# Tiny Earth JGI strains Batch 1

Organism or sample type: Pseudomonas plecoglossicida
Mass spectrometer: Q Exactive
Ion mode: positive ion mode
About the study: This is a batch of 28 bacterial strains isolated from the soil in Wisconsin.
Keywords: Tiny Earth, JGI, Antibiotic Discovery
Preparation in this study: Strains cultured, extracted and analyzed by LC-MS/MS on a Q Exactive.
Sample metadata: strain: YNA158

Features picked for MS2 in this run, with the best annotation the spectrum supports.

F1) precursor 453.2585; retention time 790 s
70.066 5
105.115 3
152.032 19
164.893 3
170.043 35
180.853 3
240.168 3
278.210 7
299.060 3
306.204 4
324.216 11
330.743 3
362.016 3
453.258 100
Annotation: Likely formula C21H38N2O7 ([M+Na]+, ion C21H38N2NaO7+).
Possible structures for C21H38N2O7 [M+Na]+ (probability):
0.10 CCCCCCCC(O)CC(=O)NC(CC(C)C)C(=O)NC(CCC(=O)O)C(=O)O (in silico)
0.05 CCCCCCCC(O)CC(=O)NC(C(=O)NC(CCC(=O)O)C(=O)O)C(C)CC (in silico)
0.85 none of these
Assigned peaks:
453.258 C21H38N2NaO7+ precursor
324.216 C16H31NNaO4+
278.210 C15H29NNaO2+
170.043 C5H9NNaO4+
152.032 C5H7NNaO3+
70.066 C4H8N+

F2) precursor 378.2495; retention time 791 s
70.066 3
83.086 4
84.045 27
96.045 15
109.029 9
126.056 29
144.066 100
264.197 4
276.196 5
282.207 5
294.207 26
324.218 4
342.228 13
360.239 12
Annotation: Likely formula C18H35NO7 ([M+H]+, ion C18H36NO7+).
Possible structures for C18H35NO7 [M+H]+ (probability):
0.15 CCCCCCCCCC(O)CC(=O)NC1C(O)OC(CO)C(O)C1O (in silico)
0.09 CCCCCCCCCC(O)CC(=O)NC(C=O)C(O)C(O)C(O)CO
0.03 CCCCCCCCCCC(O)C(=O)NC1C(O)OC(CO)C(O)C1O (in silico)
0.73 none of these
Assigned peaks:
360.239 C18H34NO6+ (loss of H2O)
342.228 C18H32NO5+ (loss of 2 H2O)
324.218 C18H30NO4+ (loss of 3 H2O)
294.207 C17H28NO3+ (loss of CH8O4)
282.207 C16H28NO3+ (loss of C2H8O4)
276.196 C17H26NO2+
264.197 C16H26NO2+
144.066 C6H10NO3+
126.056 C6H8NO2+
109.029 C6H5O2+
96.045 C5H6NO+
84.045 C4H6NO+
83.086 C6H11+

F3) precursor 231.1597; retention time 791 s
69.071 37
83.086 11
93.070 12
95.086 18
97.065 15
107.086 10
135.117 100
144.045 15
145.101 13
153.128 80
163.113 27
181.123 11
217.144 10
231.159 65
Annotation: The ion is C12H23O4+.
Assigned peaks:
231.159 C12H23O4+ precursor
217.144 C11H21O4+ (loss of CH2)
181.123 C11H17O2+ (loss of CH6O2)
163.113 C11H15O+ (loss of CH8O3)
153.128 C10H17O+ (loss of C2H6O3)
145.101 C11H13+ (loss of CH10O4)
135.117 C10H15+ (loss of C2H8O4)
107.086 C8H11+
97.065 C6H9O+
95.086 C7H11+
93.070 C7H9+
83.086 C6H11+
69.071 C5H9+

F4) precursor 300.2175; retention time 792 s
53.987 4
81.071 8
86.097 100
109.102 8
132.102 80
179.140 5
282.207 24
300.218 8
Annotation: Likely formula C16H29NO4 ([M+H]+, ion C16H30NO4+).
Assigned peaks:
300.218 C16H30NO4+ precursor
282.207 C16H28NO3+ (loss of H2O)
132.102 C6H14NO2+
109.102 C8H13+
86.097 C5H12N+
81.071 C6H9+

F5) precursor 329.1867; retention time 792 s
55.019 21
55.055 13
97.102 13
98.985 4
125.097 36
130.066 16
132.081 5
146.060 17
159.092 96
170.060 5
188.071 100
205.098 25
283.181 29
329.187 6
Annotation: Likely formula C19H24N2O3 ([M+H]+, ion C19H25N2O3+). Class: Carboxylic acids and derivatives.
Assigned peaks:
329.187 C19H25N2O3+ precursor
283.181 C18H23N2O+ (loss of CH2O2)
205.098 C11H13N2O2+
188.071 C11H10NO2+
170.060 C11H8NO+
159.092 C10H11N2+
146.060 C9H8NO+
132.081 C9H10N+
130.066 C9H8N+
125.097 C8H13O+
97.102 C7H13+
55.055 C4H7+
55.019 C3H3O+

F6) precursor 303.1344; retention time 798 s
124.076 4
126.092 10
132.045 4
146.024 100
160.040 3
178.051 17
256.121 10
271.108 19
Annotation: Likely formula C16H18N2O4 ([M+H]+, ion C16H19N2O4+).
Assigned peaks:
271.108 C15H15N2O3+ (loss of CH4O)
256.121 C15H16N2O2+•
178.051 C9H8NO3+
126.092 C7H12NO+

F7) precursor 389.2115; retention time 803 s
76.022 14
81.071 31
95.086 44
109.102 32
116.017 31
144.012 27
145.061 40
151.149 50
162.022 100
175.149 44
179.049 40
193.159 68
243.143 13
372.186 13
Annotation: Likely formula C18H32N2O5S ([M+H]+, ion C18H33N2O5S+). Class: Carboxylic acids and derivatives.
Assigned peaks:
372.186 C18H30NO5S+ (loss of NH3)
243.143 C13H23O2S+
193.159 C13H21O+
175.149 C13H19+
162.022 C5H8NO3S+
151.149 C11H19+
145.061 C5H9N2O3+
144.012 C5H6NO2S+
116.017 C4H6NOS+
109.102 C8H13+
95.086 C7H11+
81.071 C6H9+
76.022 C2H6NS+

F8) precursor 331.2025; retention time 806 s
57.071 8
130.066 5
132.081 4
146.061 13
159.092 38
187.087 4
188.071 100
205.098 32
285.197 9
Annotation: [M+H]+ of Trp-C8:0 (C19H26N2O3); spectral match. CCCCCCCC(=O)NC(Cc1c[nH]c2ccccc12)C(=O)O Isomers are not excluded.
Assigned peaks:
285.197 C18H25N2O+ (loss of CH2O2)
205.098 C11H13N2O2+ (*NC(Cc1c[nH]c2ccccc12)C(=O)O)
188.071 C11H10NO2+ (*C(Cc1c[nH]c2ccccc12)C(=O)O)
187.087 C11H11N2O+
159.092 C10H11N2+ tryptophan immonium
146.061 C9H8NO+
132.081 C9H10N+ (*Cc1c[nH]c2ccccc12)
130.066 C9H8N+ indolylmethyl (quinolinium)

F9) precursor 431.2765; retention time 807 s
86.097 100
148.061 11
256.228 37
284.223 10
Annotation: Likely formula C21H38N2O7 ([M+H]+, ion C21H39N2O7+).
Assigned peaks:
284.223 C16H30NO3+
256.228 C15H30NO2+
148.061 C5H10NO4+
86.097 C5H12N+

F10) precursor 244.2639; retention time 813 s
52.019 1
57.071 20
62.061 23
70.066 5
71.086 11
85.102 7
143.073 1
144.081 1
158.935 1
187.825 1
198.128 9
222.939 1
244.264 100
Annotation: Likely formula C15H33NO ([M+H]+, ion C15H34NO+).
Possible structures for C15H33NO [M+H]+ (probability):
0.15 2-(tridecan-2-ylamino)ethanol, CCCCCCCCCCCC(C)NCCO
0.85 none of these
Assigned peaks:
244.264 C15H34NO+ precursor
85.102 C6H13+
71.086 C5H11+
70.066 C4H8N+
62.061 C2H8NO+
57.071 C4H9+

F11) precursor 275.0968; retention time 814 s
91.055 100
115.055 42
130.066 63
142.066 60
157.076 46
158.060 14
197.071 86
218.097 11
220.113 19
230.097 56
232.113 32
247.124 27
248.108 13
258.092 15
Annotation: Formula C13H14N4OS ([M+H]+), rings plus double bonds: 9. No structure assigned.
Assigned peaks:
197.071 C12H9N2O+ (loss of CH6N2S)
158.060 C10H8NO+
157.076 C10H9N2+
142.066 C10H8N+
130.066 C9H8N+
115.055 C9H7+
91.055 C7H7+

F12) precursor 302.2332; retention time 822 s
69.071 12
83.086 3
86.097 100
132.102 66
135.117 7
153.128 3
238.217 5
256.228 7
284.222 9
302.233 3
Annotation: Likely formula C16H31NO4 ([M+H]+, ion C16H32NO4+). Class: Carboxylic acids and derivatives.
Assigned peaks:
302.233 C16H32NO4+ precursor
284.222 C16H30NO3+ (loss of H2O)
256.228 C15H30NO2+ (loss of CH2O2)
238.217 C15H28NO+ (loss of CH2O2 + H2O)
135.117 C10H15+
132.102 C6H14NO2+
86.097 C5H12N+
69.071 C5H9+

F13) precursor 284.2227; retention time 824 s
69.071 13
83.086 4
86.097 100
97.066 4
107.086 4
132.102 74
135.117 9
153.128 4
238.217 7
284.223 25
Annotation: Likely formula C16H29NO3 ([M+H]+, ion C16H30NO3+). Class: Carboxylic acids and derivatives.
Assigned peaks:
284.223 C16H30NO3+ precursor
238.217 C15H28NO+ (loss of CH2O2)
135.117 C10H15+
132.102 C6H14NO2+
97.066 C6H9O+
86.097 C5H12N+
69.071 C5H9+

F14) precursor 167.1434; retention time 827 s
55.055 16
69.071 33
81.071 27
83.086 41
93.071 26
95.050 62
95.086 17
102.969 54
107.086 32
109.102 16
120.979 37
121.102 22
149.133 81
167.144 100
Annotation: The ion is C11H19O+.
Assigned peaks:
167.144 C11H19O+ precursor
149.133 C11H17+ (loss of H2O)
121.102 C9H13+ (loss of C2H6O)
109.102 C8H13+ (loss of C3H6O)
107.086 C8H11+ (loss of C3H8O)
95.086 C7H11+ (loss of C4H8O)
95.050 C6H7O+ (loss of C5H12)
93.071 C7H9+ (loss of C4H10O)
83.086 C6H11+ (loss of C5H8O)
81.071 C6H9+ (loss of C5H10O)
69.071 C5H9+ (loss of C6H10O)
55.055 C4H7+

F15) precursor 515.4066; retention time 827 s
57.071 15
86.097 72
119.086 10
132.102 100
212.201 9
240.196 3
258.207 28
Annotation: The ion is C28H55N2O6+. Class: Carboxylic acids and derivatives.
Possible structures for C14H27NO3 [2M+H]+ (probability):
0.30 Leu-C8:0, CCCCCCCC(=O)NC(CC(C)C)C(=O)O
0.05 2-(octanoylamino)hexanoic acid, CCCCCCCC(=O)NC(CCCC)C(=O)O
0.65 none of these
Assigned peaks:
258.207 C14H28NO3+
212.201 C13H26NO+
132.102 C6H14NO2+
119.086 C9H11+
86.097 C5H12N+
57.071 C4H9+

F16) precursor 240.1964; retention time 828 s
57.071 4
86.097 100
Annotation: The ion is C14H26NO2+.
Assigned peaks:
86.097 C5H12N+
57.071 C4H9+

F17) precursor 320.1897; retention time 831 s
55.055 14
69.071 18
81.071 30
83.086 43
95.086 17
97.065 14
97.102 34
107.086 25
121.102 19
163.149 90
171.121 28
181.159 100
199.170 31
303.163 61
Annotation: The ion is C15H30NO4S+. Class: Carboxylic acids and derivatives.
Assigned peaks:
303.163 C15H27O4S+ (loss of NH3)
199.170 C12H23O2+
181.159 C12H21O+
171.121 C10H19S+
163.149 C12H19+
121.102 C9H13+
107.086 C8H11+
97.102 C7H13+
97.065 C6H9O+
95.086 C7H11+
83.086 C6H11+
81.071 C6H9+
69.071 C5H9+
55.055 C4H7+

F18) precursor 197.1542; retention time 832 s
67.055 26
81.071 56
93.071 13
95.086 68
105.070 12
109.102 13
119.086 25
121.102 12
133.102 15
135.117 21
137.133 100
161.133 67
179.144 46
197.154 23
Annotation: The ion is C12H21O2+.
Assigned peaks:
197.154 C12H21O2+ precursor
179.144 C12H19O+ (loss of H2O)
161.133 C12H17+ (loss of 2 H2O)
137.133 C10H17+ (loss of C2H4O2)
135.117 C10H15+ (loss of C2H6O2)
133.102 C10H13+ (loss of C2H8O2)
121.102 C9H13+ (loss of C3H8O2)
119.086 C9H11+ (loss of C3H10O2)
109.102 C8H13+ (loss of C4H8O2)
105.070 C8H9+ (loss of C4H12O2)
95.086 C7H11+
93.071 C7H9+
81.071 C6H9+
67.055 C5H7+

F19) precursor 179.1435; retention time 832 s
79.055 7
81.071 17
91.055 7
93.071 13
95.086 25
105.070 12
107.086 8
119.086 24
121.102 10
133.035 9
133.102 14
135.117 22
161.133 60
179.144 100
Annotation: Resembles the [M+H-2H2O]+ spectrum of 10-Hydroxydecanoic acid (O=C(O)CCCCCCCCCO, m/z 153.1274); the precursor differs by +C2H2. That gives C12H19O+. Most simply C2H2 more (two carbons and a double bond), position undetermined. Treat the relationship as a lead only. May be an in-source fragment of F18.
Assigned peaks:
179.144 C12H19O+ precursor
161.133 C12H17+ (loss of H2O)
135.117 C10H15+ (loss of C2H4O)
133.102 C10H13+ (loss of C2H6O)
121.102 C9H13+ (loss of C3H6O)
119.086 C9H11+ (loss of C3H8O)
107.086 C8H11+ (loss of C4H8O)
105.070 C8H9+ (loss of C4H10O)
95.086 C7H11+ (loss of C5H8O)
93.071 C7H9+ (loss of C5H10O)
91.055 C7H7+ (loss of C5H12O)
81.071 C6H9+ (loss of C6H10O)
79.055 C6H7+

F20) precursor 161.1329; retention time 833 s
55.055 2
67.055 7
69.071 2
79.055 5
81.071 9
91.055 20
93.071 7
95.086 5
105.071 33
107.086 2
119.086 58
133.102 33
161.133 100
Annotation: The ion is C12H17+.
Assigned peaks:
161.133 C12H17+ precursor
133.102 C10H13+ (loss of C2H4)
119.086 C9H11+ (loss of C3H6)
105.071 C8H9+ (loss of C4H8)
95.086 C7H11+ (loss of C5H6)
93.071 C7H9+ (loss of C5H8)
91.055 C7H7+ (loss of C5H10)
81.071 C6H9+ (loss of C6H8)
79.055 C6H7+ (loss of C6H10)
69.071 C5H9+ (loss of C7H8)
67.055 C5H7+ (loss of C7H10)

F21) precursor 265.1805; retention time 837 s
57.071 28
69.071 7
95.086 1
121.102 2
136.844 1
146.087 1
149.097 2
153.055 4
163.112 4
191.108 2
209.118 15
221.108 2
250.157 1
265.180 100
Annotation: Likely formula C16H24O3 ([M+H]+, ion C16H25O3+).
Assigned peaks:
265.180 C16H25O3+ precursor
209.118 C12H17O3+ (loss of C4H8)
191.108 C12H15O2+ (loss of C4H10O)
163.112 C11H15O+
153.055 C8H9O3+
149.097 C10H13O+
121.102 C9H13+
69.071 C5H9+
57.071 C4H9+

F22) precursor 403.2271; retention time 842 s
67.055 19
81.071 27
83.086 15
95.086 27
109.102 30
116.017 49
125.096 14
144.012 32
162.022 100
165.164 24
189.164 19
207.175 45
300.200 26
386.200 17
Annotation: The ion is C19H35N2O5S+. Class: Carboxylic acids and derivatives.
Assigned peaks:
386.200 C19H32NO5S+ (loss of NH3)
300.200 C16H30NO2S+
207.175 C14H23O+
189.164 C14H21+
165.164 C12H21+
162.022 C5H8NO3S+
144.012 C5H6NO2S+
125.096 C8H13O+
116.017 C4H6NOS+
109.102 C8H13+
95.086 C7H11+
83.086 C6H11+
81.071 C6H9+
67.055 C5H7+

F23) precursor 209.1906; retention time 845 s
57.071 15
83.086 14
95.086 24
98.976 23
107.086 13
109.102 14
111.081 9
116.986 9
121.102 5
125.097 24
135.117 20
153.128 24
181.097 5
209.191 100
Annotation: Formula only (level 4): ion C14H25O+; adduct uncertain.
Assigned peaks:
209.191 C14H25O+ precursor
153.128 C10H17O+ (loss of C4H8)
135.117 C10H15+ (loss of C4H10O)
125.097 C8H13O+ (loss of C6H12)
121.102 C9H13+ (loss of C5H12O)
111.081 C7H11O+ (loss of C7H14)
109.102 C8H13+
107.086 C8H11+
95.086 C7H11+
83.086 C6H11+
57.071 C4H9+

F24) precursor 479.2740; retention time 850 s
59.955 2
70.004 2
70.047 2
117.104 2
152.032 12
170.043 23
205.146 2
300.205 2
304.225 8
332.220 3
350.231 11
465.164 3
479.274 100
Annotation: Likely formula C23H40N2O7 ([M+Na]+, ion C23H40N2NaO7+).
Assigned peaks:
479.274 C23H40N2NaO7+ precursor
350.231 C18H33NNaO4+
332.220 C18H31NNaO3+
304.225 C17H31NNaO2+
170.043 C5H9NNaO4+
152.032 C5H7NNaO3+

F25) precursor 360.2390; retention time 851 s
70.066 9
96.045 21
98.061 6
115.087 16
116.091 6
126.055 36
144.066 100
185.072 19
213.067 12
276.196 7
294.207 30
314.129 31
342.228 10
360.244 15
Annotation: The ion is C18H34NO6+.
Assigned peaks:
342.228 C18H32NO5+ (loss of H2O)
294.207 C17H28NO3+ (loss of CH6O3)
276.196 C17H26NO2+ (loss of CH8O4)
144.066 C6H10NO3+
126.055 C6H8NO2+
98.061 C5H8NO+
96.045 C5H6NO+
70.066 C4H8N+

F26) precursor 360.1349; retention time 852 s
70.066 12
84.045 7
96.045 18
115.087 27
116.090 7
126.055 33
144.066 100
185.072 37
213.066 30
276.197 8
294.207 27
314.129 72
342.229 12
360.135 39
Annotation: Likely formula C21H17N3O3 ([M+H]+, ion C21H18N3O3+). Class: Carboxylic acids and derivatives.
Possible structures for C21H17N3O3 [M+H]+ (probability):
0.44 O=C(NC(Cc1ccccc1)C(=O)O)c1nccc2c1[nH]c1ccccc12
0.07 O=C(NC(Cc1ccccc1)C(=O)O)c1cc2c(cn1)[nH]c1ccccc12
0.49 none of these
Assigned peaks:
360.135 C21H18N3O3+ precursor
314.129 C20H16N3O+ (loss of CH2O2)
213.066 C12H9N2O2+
185.072 C11H9N2O+
144.066 C6H10NO3+
126.055 C6H8NO2+
96.045 C5H6NO+
84.045 C4H6NO+
70.066 C4H8N+

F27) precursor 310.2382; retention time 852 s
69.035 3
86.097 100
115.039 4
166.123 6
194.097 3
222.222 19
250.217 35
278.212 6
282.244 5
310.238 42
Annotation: The ion is C18H32NO3+. Class: Carboxylic acids and derivatives.
Assigned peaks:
310.238 C18H32NO3+ precursor
282.244 C17H32NO2+ (loss of CO)
278.212 C17H28NO2+ (loss of CH4O)
250.217 C16H28NO+ (loss of C2H4O2)
222.222 C15H28N+ (loss of C3H4O3)
166.123 C10H16NO+
86.097 C5H12N+

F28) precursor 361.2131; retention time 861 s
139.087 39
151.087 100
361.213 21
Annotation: Likely formula C20H28N2O4 ([M+H]+, ion C20H29N2O4+).
Assigned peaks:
361.213 C20H29N2O4+ precursor
151.087 C8H11N2O+
139.087 C7H11N2O+

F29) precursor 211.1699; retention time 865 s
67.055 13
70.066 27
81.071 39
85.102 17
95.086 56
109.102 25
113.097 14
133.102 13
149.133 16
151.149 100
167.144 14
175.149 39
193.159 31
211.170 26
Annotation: Formula only (level 4): ion C13H23O2+; adduct uncertain.
Assigned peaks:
211.170 C13H23O2+ precursor
193.159 C13H21O+ (loss of H2O)
175.149 C13H19+ (loss of 2 H2O)
167.144 C11H19O+ (loss of C2H4O)
151.149 C11H19+ (loss of C2H4O2)
149.133 C11H17+ (loss of C2H6O2)
133.102 C10H13+ (loss of C3H10O2)
113.097 C7H13O+ (loss of C6H10O)
109.102 C8H13+
95.086 C7H11+
85.102 C6H13+
81.071 C6H9+
67.055 C5H7+

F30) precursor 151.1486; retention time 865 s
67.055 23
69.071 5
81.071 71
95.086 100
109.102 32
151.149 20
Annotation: The ion is C11H19+.
Assigned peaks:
151.149 C11H19+ precursor
109.102 C8H13+ (loss of C3H6)
95.086 C7H11+ (loss of C4H8)
81.071 C6H9+ (loss of C5H10)
69.071 C5H9+ (loss of C6H10)
67.055 C5H7+ (loss of C6H12)

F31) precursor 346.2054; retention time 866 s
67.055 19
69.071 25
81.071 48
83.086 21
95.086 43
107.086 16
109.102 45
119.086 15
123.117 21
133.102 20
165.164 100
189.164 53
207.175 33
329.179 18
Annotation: The ion is C17H32NO4S+.
Assigned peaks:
329.179 C17H29O4S+ (loss of NH3)
207.175 C14H23O+
189.164 C14H21+
165.164 C12H21+
133.102 C10H13+
123.117 C9H15+
119.086 C9H11+
109.102 C8H13+
107.086 C8H11+
95.086 C7H11+
83.086 C6H11+
81.071 C6H9+
69.071 C5H9+
67.055 C5H7+

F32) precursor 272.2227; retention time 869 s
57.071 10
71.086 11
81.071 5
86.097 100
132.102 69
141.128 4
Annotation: Likely formula C15H29NO3 ([M+H]+, ion C15H30NO3+). Class: Carboxylic acids and derivatives.
Possible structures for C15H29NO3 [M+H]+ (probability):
0.12 Leu-C9:0, CCCCCCCCC(=O)NC(CC(C)C)C(=O)O (in silico)
0.04 4-methyl-2-(7-methyloctanoylamino)pentanoic acid, CC(C)CCCCCC(=O)NC(CC(C)C)C(=O)O
0.84 none of these
Assigned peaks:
141.128 C9H17O+
132.102 C6H14NO2+
86.097 C5H12N+
81.071 C6H9+
71.086 C5H11+
57.071 C4H9+

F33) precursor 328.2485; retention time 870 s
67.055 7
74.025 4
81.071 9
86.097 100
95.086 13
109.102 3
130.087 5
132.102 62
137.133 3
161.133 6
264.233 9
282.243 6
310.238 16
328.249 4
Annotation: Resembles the [M+H]+ spectrum of 3-hydroxydecanoyl leucine (CCCCCCCC(O)CC(=O)NC(CC(C)C)C(=O)O, m/z 302.2326); the precursor differs by +C2H2. Formula C18H33NO4, [M+H]+. Probably C2H2 more (two carbons and a double bond); the site is not known.
Assigned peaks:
328.249 C18H34NO4+ precursor
310.238 C18H32NO3+ (loss of H2O)
282.243 C17H32NO2+ (loss of CH2O2)
264.233 C17H30NO+ (loss of CH2O2 + H2O)
161.133 C12H17+
137.133 C10H17+
132.102 C6H14NO2+
130.087 C6H12NO2+
109.102 C8H13+
95.086 C7H11+
86.097 C5H12N+
81.071 C6H9+
74.025 C2H4NO2+
67.055 C5H7+
